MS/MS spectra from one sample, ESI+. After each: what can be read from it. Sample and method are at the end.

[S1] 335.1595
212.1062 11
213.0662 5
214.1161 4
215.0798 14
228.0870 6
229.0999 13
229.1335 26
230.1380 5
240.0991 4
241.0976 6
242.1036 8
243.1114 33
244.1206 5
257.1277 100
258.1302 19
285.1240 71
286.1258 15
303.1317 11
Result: Likely formula C17H22N2O5 ([M+H]+, ion C17H23N2O5+). Estimated probability 0.94. Eluted at 4.0 min.
Peak formulas, by exact mass: 303.1317 = C16H19N2O4+; 285.1240 = C16H17N2O3+; 257.1277 = C15H17N2O2+; 243.1114 = C14H15N2O2+; 241.0976 = C14H13N2O2+; 240.0991 = C15H14NO2+; 229.1335 = C14H17N2O+; 228.0870 = C10H14NO5+; 215.0798 = C12H11N2O2+; 212.1062 = C14H14NO+

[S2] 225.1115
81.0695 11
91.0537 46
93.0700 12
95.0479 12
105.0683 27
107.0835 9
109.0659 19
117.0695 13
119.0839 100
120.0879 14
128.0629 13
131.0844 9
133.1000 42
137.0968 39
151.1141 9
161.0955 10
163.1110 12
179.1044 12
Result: Ion formula C12H17O4+; adduct and structure open. Estimated probability 1.00. Eluted at 3.1 min.
Peak formulas, by exact mass: 179.1044 = C11H15O2+; 163.1110 = C11H15O+; 161.0955 = C11H13O+; 133.1000 = C10H13+; 131.0844 = C10H11+; 119.0839 = C9H11+; 117.0695 = C9H9+; 107.0835 = C8H11+; 105.0683 = C8H9+; 95.0479 = C6H7O+; 93.0700 = C7H9+; 91.0537 = C7H7+; 81.0695 = C6H9+

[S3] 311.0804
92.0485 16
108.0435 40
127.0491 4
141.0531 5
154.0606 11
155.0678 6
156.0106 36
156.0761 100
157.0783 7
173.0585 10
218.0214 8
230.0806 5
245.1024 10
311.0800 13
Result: Ion formula C12H15N4O4S+; adduct and structure open. Class: Benzene and substituted derivatives. Estimated probability 1.00. Eluted at 3.9 min.
Peak formulas, by exact mass: 311.0800 = C12H15N4O4S+ (precursor); 245.1024 = C12H13N4O2+; 218.0214 = C6H8N3O4S+; 156.0761 = C6H10N3O2+; 156.0106 = C6H6NO2S+; 154.0606 = C6H8N3O2+; 141.0531 = C7H9O3+; 127.0491 = C5H7N2O2+; 108.0435 = C6H6NO+; 92.0485 = C6H6N+

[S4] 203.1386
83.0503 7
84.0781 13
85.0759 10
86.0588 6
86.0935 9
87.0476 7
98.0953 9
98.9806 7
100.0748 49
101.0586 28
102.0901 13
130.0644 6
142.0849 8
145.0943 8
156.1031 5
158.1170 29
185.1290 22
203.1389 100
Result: Likely formula C9H18N2O3 ([M+H]+, ion C9H19N2O3+). Estimated probability 0.73. Eluted at 0.4 min.
Peak formulas, by exact mass: 203.1389 = C9H19N2O3+ (precursor); 185.1290 = C9H17N2O2+; 158.1170 = C8H16NO2+; 142.0849 = C7H12NO2+; 102.0901 = C5H12NO+; 101.0586 = C5H9O2+; 100.0748 = C5H10NO+; 98.0953 = C6H12N+; 86.0588 = C4H8NO+; 85.0759 = C4H9N2+

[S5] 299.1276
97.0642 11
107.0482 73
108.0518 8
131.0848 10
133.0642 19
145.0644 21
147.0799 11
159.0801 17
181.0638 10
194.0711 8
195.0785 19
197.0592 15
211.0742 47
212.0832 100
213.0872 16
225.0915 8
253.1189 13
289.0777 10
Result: Level 4: C18H18O4 | [M+H]+. Eluted at 4.7 min.
Peak formulas, by exact mass: 253.1189 = C17H17O2+; 225.0915 = C15H13O2+; 211.0742 = C14H11O2+; 197.0592 = C13H9O2+; 195.0785 = C14H11O+; 181.0638 = C13H9O+; 159.0801 = C11H11O+; 147.0799 = C10H11O+; 145.0644 = C10H9O+; 133.0642 = C9H9O+; 131.0848 = C10H11+; 107.0482 = C7H7O+; 97.0642 = C6H9O+

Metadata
Sample origin: Ceratotherium simum simum
Mass spectrometer: maXis
Preparation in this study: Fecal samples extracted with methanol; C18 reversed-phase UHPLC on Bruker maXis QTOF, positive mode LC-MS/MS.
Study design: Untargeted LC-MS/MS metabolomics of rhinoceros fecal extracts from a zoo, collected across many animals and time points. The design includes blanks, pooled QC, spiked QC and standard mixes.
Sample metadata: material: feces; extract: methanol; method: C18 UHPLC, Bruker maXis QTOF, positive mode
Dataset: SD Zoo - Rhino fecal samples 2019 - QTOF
